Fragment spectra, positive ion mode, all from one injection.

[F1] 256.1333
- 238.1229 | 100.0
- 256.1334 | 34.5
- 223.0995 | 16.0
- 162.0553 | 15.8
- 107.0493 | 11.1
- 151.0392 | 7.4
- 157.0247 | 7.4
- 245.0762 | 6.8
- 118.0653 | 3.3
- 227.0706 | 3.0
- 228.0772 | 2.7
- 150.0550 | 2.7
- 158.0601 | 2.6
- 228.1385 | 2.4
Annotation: Ion formula C16H18NO2+; adduct and structure open. Confidence 1.00. RT 3.3 min.
Assigned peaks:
  107.0493: C7H7O+ (loss of C9H11NO)
  162.0553: C9H8NO2+ (loss of C7H10)
  223.0995: C15H13NO+•
  238.1229: C16H16NO+ (loss of H2O)
  256.1334: C16H18NO2+ precursor

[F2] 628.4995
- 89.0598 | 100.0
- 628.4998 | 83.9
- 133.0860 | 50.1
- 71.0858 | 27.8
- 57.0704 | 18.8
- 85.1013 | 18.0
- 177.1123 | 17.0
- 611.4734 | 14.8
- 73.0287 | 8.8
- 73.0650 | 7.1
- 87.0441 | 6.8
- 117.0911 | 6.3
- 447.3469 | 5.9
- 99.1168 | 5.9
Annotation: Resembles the [M+NH4]+ spectrum of Polidocanol (CCCCCCCCCCCCOCCOCCOCCOCCOCCOCCOCCOCCOCCO, m/z 600.4681); the precursor differs by +C2H4. That gives C32H66O10 ([M+NH4]+). Suggests C2H4 more (chain two carbons longer, or two methyls). The link is tentative. RT 5.7 min.
Assigned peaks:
  57.0704: C4H9+
  71.0858: C5H11+
  73.0650: C4H9O+
  85.1013: C6H13+
  87.0441: C4H7O2+
  89.0598: C4H9O2+
  99.1168: C7H15+
  117.0911: C6H13O2+
  133.0860: C6H13O3+
  177.1123: C8H17O4+
  611.4734: C32H67O10+ (loss of NH3)
  628.4998: C32H70NO10+ precursor

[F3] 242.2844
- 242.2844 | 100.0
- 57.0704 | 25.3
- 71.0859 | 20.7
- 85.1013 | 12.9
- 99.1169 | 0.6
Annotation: Ion formula C16H36N+; adduct and structure open. Likely class: Organonitrogen compounds. Confidence 1.00. RT 5.2 min.
Assigned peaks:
  57.0704: C4H9+ (loss of C12H27N)
  71.0859: C5H11+ (loss of C11H25N)
  85.1013: C6H13+ (loss of C10H23N)
  242.2844: C16H36N+ precursor

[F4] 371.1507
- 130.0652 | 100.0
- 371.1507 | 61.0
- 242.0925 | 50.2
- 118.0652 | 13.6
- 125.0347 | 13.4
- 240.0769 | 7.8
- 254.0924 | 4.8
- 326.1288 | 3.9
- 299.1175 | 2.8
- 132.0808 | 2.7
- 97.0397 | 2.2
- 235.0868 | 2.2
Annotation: Likely formula C22H18N4O2 ([M+H]+, ion C22H19N4O2+). Confidence 0.98. RT 3.3 min.
Assigned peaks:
  118.0652: C8H8N+
  125.0347: C5H5N2O2+
  130.0652: C9H8N+
  240.0769: C13H10N3O2+ (loss of C9H9N)
  242.0925: C13H12N3O2+ (loss of C9H7N)
  254.0924: C14H12N3O2+ (loss of C8H7N)
  371.1507: C22H19N4O2+ precursor
Chance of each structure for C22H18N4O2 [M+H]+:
  OC1=NC(Cc2c[nH]c3ccccc23)C(O)=NC1=Cc1c[nH]c2ccccc12 (in silico): 13%
  Scequinadoline J, CC=C1NC(=O)C(Cc2c[nH]c3ccccc23)n2c1nc1ccccc1c2=O: 3%
  O=C1NC(Cc2cc3ccccc3[nH]2)C(=O)NC1=Cc1c[nH]c2ccccc12 (in silico): 3%
  not listed: 81%

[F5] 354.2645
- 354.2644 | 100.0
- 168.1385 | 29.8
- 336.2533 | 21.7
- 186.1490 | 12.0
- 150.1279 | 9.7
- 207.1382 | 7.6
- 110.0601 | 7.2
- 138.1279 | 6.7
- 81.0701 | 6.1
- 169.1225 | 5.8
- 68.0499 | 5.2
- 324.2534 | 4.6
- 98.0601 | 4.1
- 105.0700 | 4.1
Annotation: Ion formula C20H36NO4+; adduct and structure open. Confidence 0.92. RT 5.1 min.
Assigned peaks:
  68.0499: C4H6N+
  81.0701: C6H9+
  98.0601: C5H8NO+
  105.0700: C8H9+
  110.0601: C6H8NO+
  138.1279: C9H16N+
  150.1279: C10H16N+
  168.1385: C10H18NO+ (loss of C10H18O3)
  169.1225: C10H17O2+ (loss of C10H19NO2)
  186.1490: C10H20NO2+ (loss of C10H16O2)
  207.1382: C13H19O2+ (loss of C7H17NO2)
  324.2534: C19H34NO3+ (loss of CH2O)
  336.2533: C20H34NO3+ (loss of H2O)
  354.2644: C20H36NO4+ precursor

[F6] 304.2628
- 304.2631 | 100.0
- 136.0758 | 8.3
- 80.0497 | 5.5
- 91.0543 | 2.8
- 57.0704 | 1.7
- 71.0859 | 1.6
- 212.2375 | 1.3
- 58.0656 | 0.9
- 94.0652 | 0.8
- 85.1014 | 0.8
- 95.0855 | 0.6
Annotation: Ion formula C20H34NO+; adduct and structure open. Confidence 0.99. RT 5.6 min.
Assigned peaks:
  57.0704: C4H9+
  58.0656: C3H8N+
  71.0859: C5H11+
  80.0497: C5H6N+
  85.1014: C6H13+
  91.0543: C7H7+
  94.0652: C6H8N+
  95.0855: C7H11+
  136.0758: C8H10NO+ (loss of C12H24)
  212.2375: C14H30N+ (loss of C6H4O)
  304.2631: C20H34NO+ precursor

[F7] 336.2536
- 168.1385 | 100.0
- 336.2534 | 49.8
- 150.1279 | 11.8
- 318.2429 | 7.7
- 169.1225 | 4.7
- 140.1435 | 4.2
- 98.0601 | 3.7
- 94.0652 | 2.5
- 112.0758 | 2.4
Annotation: Ion formula C20H34NO3+; adduct and structure open. Confidence 1.00. RT 3.9 min.
Assigned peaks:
  140.1435: C9H18N+ (loss of C11H16O3)
  150.1279: C10H16N+ (loss of C10H18O3)
  168.1385: C10H18NO+ (loss of C10H16O2)
  169.1225: C10H17O2+ (loss of C10H17NO)
  318.2429: C20H32NO2+ (loss of H2O)
  336.2534: C20H34NO3+ precursor

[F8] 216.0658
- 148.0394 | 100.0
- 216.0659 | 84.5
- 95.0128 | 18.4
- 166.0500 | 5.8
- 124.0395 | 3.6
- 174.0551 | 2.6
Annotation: Likely formula C12H9NO3 ([M+H]+, ion C12H10NO3+). Confidence 0.84. RT 3.1 min.
Assigned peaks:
  95.0128: C5H3O2+ (loss of C7H7NO)
  148.0394: C8H6NO2+ (loss of C4H4O)
  166.0500: C8H8NO3+ (loss of C4H2)
  216.0659: C12H10NO3+ precursor
Chance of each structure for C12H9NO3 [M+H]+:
  1-(furan-2-yl)-3-pyridin-2-ylpropane-1,3-dione, O=C(CC(=O)c1ccco1)c1ccccn1: 20%
  CC1=CC(=NC(=O)c2ccco2)C=CC1=O: 5%
  1-(furan-3-yl)-3-pyridin-3-ylpropane-1,3-dione, O=C(CC(=O)c1ccoc1)c1cccnc1: 5%
  1-(furan-3-yl)-3-pyridin-4-ylpropane-1,3-dione, O=C(CC(=O)c1ccoc1)c1ccncc1: 4%
  not listed: 66%

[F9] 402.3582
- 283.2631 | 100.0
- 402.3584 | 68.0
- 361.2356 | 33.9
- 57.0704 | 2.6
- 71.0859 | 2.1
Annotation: Ion formula C23H48NO4+; adduct and structure open. Confidence 0.99. RT 5.3 min.
Assigned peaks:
  283.2631: C18H35O2+ (loss of C5H13NO2)
  402.3584: C23H48NO4+ precursor
Chance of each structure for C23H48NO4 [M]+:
  2-hexadecanoyloxyethyl-bis(2-hydroxyethyl)-methylazanium, CCCCCCCCCCCCCCCC(=O)OCC[N+](C)(CCO)CCO: 37%
  not listed: 63%

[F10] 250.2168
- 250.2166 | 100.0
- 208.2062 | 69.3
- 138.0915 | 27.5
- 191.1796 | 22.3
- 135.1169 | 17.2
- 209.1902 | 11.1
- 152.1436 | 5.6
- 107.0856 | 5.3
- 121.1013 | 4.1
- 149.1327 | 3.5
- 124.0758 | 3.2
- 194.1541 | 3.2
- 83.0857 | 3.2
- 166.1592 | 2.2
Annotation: Ion formula C16H28NO+; adduct and structure open. Confidence 0.99. RT 4.6 min.
Assigned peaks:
  83.0857: C6H11+ (loss of C10H17NO)
  107.0856: C8H11+ (loss of C8H17NO)
  121.1013: C9H13+ (loss of C7H15NO)
  124.0758: C7H10NO+ (loss of C9H18)
  135.1169: C10H15+ (loss of C6H13NO)
  138.0915: C8H12NO+ (loss of C8H16)
  149.1327: C11H17+ (loss of C5H11NO)
  152.1436: C10H18N+ (loss of C6H10O)
  191.1796: C14H23+ (loss of C2H5NO)
  194.1541: C12H20NO+ (loss of C4H8)
  208.2062: C14H26N+ (loss of C2H2O)
  209.1902: C14H25O+ (loss of C2H3N)
  250.2166: C16H28NO+ precursor

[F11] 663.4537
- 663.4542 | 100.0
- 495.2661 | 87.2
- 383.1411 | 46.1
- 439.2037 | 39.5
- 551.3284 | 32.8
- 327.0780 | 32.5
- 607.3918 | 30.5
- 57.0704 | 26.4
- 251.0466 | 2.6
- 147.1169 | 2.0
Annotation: Ion formula C42H64O4P+; adduct and structure open. Likely class: Organic phosphoric acids and derivatives. Confidence 1.00. RT 7.6 min.
Assigned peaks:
  57.0704: C4H9+
  327.0780: C18H16O4P+
  383.1411: C22H24O4P+
  439.2037: C26H32O4P+
  495.2661: C30H40O4P+ (loss of C12H24)
  551.3284: C34H48O4P+ (loss of C8H16)
  607.3918: C38H56O4P+ (loss of C4H8)
  663.4542: C42H64O4P+ precursor

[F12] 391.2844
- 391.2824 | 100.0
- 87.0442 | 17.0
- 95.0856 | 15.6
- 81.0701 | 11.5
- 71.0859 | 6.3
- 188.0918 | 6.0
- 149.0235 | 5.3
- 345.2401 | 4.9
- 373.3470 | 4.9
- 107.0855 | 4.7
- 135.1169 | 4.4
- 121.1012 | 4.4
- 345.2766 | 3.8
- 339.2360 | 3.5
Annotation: Ion formula C24H39O4+; adduct and structure open. Confidence 0.95. RT 5.9 min.
Assigned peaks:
  71.0859: C5H11+
  81.0701: C6H9+
  87.0442: C4H7O2+
  95.0856: C7H11+
  107.0855: C8H11+
  121.1012: C9H13+
  135.1169: C10H15+
  149.0235: C8H5O3+
  391.2824: C24H39O4+ precursor
Chance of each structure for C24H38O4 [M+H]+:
  CC1(O)CC2(C)C(CCC2C2(C)OCCO2)C2CC=C3CC(O)CCC3(C)C21: 19%
  CC1CC2C3CCC4CC(O)CCC4(C)C3C(=O)CC2(C)C1C1(C)OCCO1: 6%
  CC1=CC2CC(C)=C(CCC3(C)CCC(C(C)C(=O)O)OO3)C(C)(C)C2CC1: 6%
  CC1CC2(C)C(CCC3C4CCC(C5(C)OCCO5)C4(C)CC(=O)C32)CC1O: 5%
  not listed: 64%

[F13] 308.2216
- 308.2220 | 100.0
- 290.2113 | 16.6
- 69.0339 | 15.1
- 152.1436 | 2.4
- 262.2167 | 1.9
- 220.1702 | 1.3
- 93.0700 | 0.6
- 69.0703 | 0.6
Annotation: Likely formula C18H29NO3 ([M+H]+, ion C18H30NO3+). Confidence 0.86. RT 5.3 min.
Assigned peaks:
  69.0339: C4H5O+
  152.1436: C10H18N+ (loss of C8H12O3)
  220.1702: C14H22NO+ (loss of C4H8O2)
  262.2167: C17H28NO+ (loss of CH2O2)
  290.2113: C18H28NO2+ (loss of H2O)
  308.2220: C18H30NO3+ precursor
Chance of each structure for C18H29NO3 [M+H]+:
  O=C(O)CC1(CN2CC3(CCCCC3)CC2=O)CCCCC1: 46%
  not listed: 54%

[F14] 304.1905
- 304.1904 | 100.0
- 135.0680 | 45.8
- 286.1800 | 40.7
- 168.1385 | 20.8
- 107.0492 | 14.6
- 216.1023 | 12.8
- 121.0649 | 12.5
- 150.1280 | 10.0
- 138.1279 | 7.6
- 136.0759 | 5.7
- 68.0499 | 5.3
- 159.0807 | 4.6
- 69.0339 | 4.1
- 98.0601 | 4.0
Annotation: Ion formula C18H26NO3+; adduct and structure open. Confidence 0.95. RT 3.9 min.
Assigned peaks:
  68.0499: C4H6N+
  69.0339: C4H5O+
  98.0601: C5H8NO+
  107.0492: C7H7O+ (loss of C11H19NO2)
  121.0649: C8H9O+ (loss of C10H17NO2)
  135.0680: C8H9NO+•
  136.0759: C8H10NO+ (loss of C10H16O2)
  138.1279: C9H16N+ (loss of C9H10O3)
  150.1280: C10H16N+ (loss of C8H10O3)
  159.0807: C11H11O+ (loss of C7H15NO2)
  168.1385: C10H18NO+ (loss of C8H8O2)
  216.1023: C13H14NO2+ (loss of C5H12O)
  286.1800: C18H24NO2+ (loss of H2O)
  304.1904: C18H26NO3+ precursor

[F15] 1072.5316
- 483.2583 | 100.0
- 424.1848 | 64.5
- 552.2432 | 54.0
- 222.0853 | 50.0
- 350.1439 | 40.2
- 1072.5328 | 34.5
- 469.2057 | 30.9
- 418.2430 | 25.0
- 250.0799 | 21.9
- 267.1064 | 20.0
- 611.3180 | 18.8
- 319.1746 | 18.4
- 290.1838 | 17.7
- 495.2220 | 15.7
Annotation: No annotation. RT 3.7 min.

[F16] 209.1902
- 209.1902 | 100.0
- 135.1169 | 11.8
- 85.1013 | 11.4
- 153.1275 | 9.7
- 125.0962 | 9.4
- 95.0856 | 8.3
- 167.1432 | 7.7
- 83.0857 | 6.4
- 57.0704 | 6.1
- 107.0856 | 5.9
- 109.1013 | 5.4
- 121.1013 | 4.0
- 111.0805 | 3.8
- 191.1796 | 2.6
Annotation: Ion formula C14H25O+; adduct and structure open. Confidence 1.00. RT 4.6 min.
Assigned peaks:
  57.0704: C4H9+ (loss of C10H16O)
  83.0857: C6H11+ (loss of C8H14O)
  85.1013: C6H13+ (loss of C8H12O)
  95.0856: C7H11+ (loss of C7H14O)
  107.0856: C8H11+ (loss of C6H14O)
  109.1013: C8H13+ (loss of C6H12O)
  111.0805: C7H11O+ (loss of C7H14)
  121.1013: C9H13+ (loss of C5H12O)
  125.0962: C8H13O+ (loss of C6H12)
  135.1169: C10H15+ (loss of C4H10O)
  153.1275: C10H17O+ (loss of C4H8)
  167.1432: C11H19O+ (loss of C3H6)
  191.1796: C14H23+ (loss of H2O)
  209.1902: C14H25O+ precursor

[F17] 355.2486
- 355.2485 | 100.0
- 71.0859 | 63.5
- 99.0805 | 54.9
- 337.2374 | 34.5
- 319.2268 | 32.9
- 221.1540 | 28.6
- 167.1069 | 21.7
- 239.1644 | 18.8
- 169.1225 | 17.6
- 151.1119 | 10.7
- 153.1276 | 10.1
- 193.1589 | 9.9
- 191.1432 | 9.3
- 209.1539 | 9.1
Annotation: The ion is best explained as C20H35O5+. RT 4.6 min.
Assigned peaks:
  71.0859: C5H11+
  99.0805: C6H11O+
  151.1119: C10H15O+
  153.1276: C10H17O+
  167.1069: C10H15O2+ (loss of C10H20O3)
  169.1225: C10H17O2+ (loss of C10H18O3)
  191.1432: C13H19O+ (loss of C7H16O4)
  193.1589: C13H21O+ (loss of C7H14O4)
  209.1539: C13H21O2+ (loss of C7H14O3)
  221.1540: C14H21O2+ (loss of C6H14O3)
  239.1644: C14H23O3+ (loss of C6H12O2)
  319.2268: C20H31O3+ (loss of 2 H2O)
  337.2374: C20H33O4+ (loss of H2O)
  355.2485: C20H35O5+ precursor

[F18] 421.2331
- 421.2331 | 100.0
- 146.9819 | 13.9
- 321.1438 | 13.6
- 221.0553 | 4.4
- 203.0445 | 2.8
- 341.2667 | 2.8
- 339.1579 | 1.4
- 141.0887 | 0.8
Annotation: Likely formula C18H39O7P ([M+Na]+, ion C18H39NaO7P+). Likely class: Organic phosphoric acids and derivatives. Confidence 1.00. RT 5.3 min.
Assigned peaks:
  141.0887: C6H14NaO2+
  146.9819: C2H5NaO4P+
  203.0445: C6H13NaO4P+
  221.0553: C6H15NaO5P+
  321.1438: C12H27NaO6P+ (loss of C6H12O)
  341.2667: C18H38NaO4+ (loss of HPO3)
  421.2331: C18H39NaO7P+ precursor
Chance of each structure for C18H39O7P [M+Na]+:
  Tri(butoxyethyl)phosphate, CCCCOCCOP(=O)(OCCOCCCC)OCCOCCCC: 17%
  not listed: 83%

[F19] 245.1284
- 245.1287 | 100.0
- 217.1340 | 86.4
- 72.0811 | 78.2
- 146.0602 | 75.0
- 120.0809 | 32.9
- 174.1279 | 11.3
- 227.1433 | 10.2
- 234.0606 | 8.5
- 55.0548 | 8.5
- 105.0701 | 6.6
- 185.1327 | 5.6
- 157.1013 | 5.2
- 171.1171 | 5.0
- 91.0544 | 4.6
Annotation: Ion formula C14H17N2O2+; adduct and structure open. Confidence 0.99. RT 3.2 min.
Assigned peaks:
  55.0548: C4H7+ (loss of C10H10N2O2)
  72.0811: C4H10N+ (loss of C10H7NO2)
  91.0544: C7H7+ (loss of C7H10N2O2)
  105.0701: C8H9+ (loss of C6H8N2O2)
  120.0809: C8H10N+ (loss of C6H7NO2)
  146.0602: C9H8NO+ (loss of C5H9NO)
  157.1013: C12H13+ (loss of C2H4N2O2)
  171.1171: C13H15+ (loss of CH2N2O2)
  174.1279: C12H16N+ (loss of C2HNO2)
  217.1340: C13H17N2O+ (loss of CO)
  245.1287: C14H17N2O2+ precursor

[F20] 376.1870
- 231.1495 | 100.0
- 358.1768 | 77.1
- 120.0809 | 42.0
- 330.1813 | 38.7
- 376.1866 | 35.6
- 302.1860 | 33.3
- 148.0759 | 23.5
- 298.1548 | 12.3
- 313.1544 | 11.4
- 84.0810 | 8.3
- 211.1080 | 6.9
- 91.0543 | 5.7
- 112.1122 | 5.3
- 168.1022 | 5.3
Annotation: Ion formula C19H26N3O5+; adduct and structure open. Confidence 0.94. RT 3.2 min.
Assigned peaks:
  84.0810: C5H10N+
  91.0543: C7H7+
  112.1122: C7H14N+
  120.0809: C8H10N+
  148.0759: C9H10NO+
  168.1022: C9H14NO2+
  211.1080: C10H15N2O3+ (loss of C9H11NO2)
  231.1495: C14H19N2O+ (loss of C5H7NO4)
  298.1548: C17H20N3O2+ (loss of C2H6O3)
  302.1860: C17H24N3O2+ (loss of C2H2O3)
  313.1544: C18H21N2O3+ (loss of CH5NO2)
  330.1813: C18H24N3O3+ (loss of CH2O2)
  358.1768: C19H24N3O4+ (loss of H2O)
  376.1866: C19H26N3O5+ precursor

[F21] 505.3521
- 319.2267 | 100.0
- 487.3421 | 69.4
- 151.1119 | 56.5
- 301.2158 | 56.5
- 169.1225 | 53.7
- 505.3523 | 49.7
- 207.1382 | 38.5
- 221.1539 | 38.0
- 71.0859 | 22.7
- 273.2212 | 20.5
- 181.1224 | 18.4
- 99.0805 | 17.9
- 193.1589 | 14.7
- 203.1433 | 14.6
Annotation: Ion formula C30H49O6+; adduct and structure open. Confidence 0.99. RT 5.6 min.
Assigned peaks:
  71.0859: C5H11+
  99.0805: C6H11O+
  151.1119: C10H15O+
  169.1225: C10H17O2+
  181.1224: C11H17O2+
  193.1589: C13H21O+
  203.1433: C14H19O+
  207.1382: C13H19O2+
  221.1539: C14H21O2+
  273.2212: C19H29O+
  301.2158: C20H29O2+
  319.2267: C20H31O3+ (loss of C10H18O3)
  487.3421: C30H47O5+ (loss of H2O)
  505.3523: C30H49O6+ precursor

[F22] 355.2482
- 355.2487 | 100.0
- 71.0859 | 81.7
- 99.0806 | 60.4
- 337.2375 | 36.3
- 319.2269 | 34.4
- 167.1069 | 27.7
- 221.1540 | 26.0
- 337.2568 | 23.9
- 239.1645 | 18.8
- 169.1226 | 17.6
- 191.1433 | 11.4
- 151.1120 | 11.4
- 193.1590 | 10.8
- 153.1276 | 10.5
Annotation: Formula only (level 4): ion C20H35O5+; adduct uncertain. RT 3.7 min.
Assigned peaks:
  71.0859: C5H11+
  99.0806: C6H11O+
  151.1120: C10H15O+
  153.1276: C10H17O+
  167.1069: C10H15O2+ (loss of C10H20O3)
  169.1226: C10H17O2+ (loss of C10H18O3)
  191.1433: C13H19O+ (loss of C7H16O4)
  193.1590: C13H21O+ (loss of C7H14O4)
  221.1540: C14H21O2+ (loss of C6H14O3)
  239.1645: C14H23O3+ (loss of C6H12O2)
  319.2269: C20H31O3+ (loss of 2 H2O)
  337.2375: C20H33O4+ (loss of H2O)
  355.2487: C20H35O5+ precursor

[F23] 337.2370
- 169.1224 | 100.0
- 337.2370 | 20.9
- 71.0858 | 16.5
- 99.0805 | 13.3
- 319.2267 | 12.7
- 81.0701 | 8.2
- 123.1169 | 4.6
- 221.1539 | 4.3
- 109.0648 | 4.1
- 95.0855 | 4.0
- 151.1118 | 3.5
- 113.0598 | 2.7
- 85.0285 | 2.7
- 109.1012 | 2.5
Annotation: Ion formula C20H33O4+; adduct and structure open. Confidence 1.00. RT 5.5 min.
Assigned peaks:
  71.0858: C5H11+
  81.0701: C6H9+
  99.0805: C6H11O+
  109.0648: C7H9O+
  123.1169: C9H15+
  169.1224: C10H17O2+ (loss of C10H16O2)
  221.1539: C14H21O2+ (loss of C6H12O2)
  319.2267: C20H31O3+ (loss of H2O)
  337.2370: C20H33O4+ precursor

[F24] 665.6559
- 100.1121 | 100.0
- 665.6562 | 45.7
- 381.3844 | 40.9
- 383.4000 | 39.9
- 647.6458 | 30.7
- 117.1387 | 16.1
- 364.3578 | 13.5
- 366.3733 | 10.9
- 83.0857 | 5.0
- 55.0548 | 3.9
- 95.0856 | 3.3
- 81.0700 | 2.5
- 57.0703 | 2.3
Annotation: Likely formula C42H84N2O3 ([M+H]+, ion C42H85N2O3+). Likely class: Fatty Acyls. Confidence 0.99. RT 5.8 min.
Assigned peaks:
  83.0857: C6H11+
  100.1121: C6H14N+
  117.1387: C6H17N2+
  364.3578: C24H46NO+
  366.3733: C24H48NO+
  381.3844: C24H49N2O+
  383.4000: C24H51N2O+
  647.6458: C42H83N2O2+ (loss of H2O)
  665.6562: C42H85N2O3+ precursor
Chance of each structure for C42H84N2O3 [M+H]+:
  CCCCCCCCCCCCCCCCCC(=O)NCCCCCCNC(=O)CCCCCCCCCCC(O)CCCCCC (in silico): 18%
  CCCCCCCCCCCCCCCCCC(=O)NCCCCCCNC(=O)CC(O)CCCCCCCCCCCCCCC (in silico): 3%
  not listed: 79%

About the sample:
Sample origin: Methylobacter tundripaludum
Instrument: Q-Exactive
Preparation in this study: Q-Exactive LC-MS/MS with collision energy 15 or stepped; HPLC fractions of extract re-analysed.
Study design: Non-targeted MS/MS screening of natural products from the methanotroph Methylobacter tundripaludum. Wild type, a knockout mutant and 15N-labelled cultures were analysed, along with chromatographic fractions for structure elucidation.
Method: stepped collision energy
Project: Methylobacter Natural Product Discovery
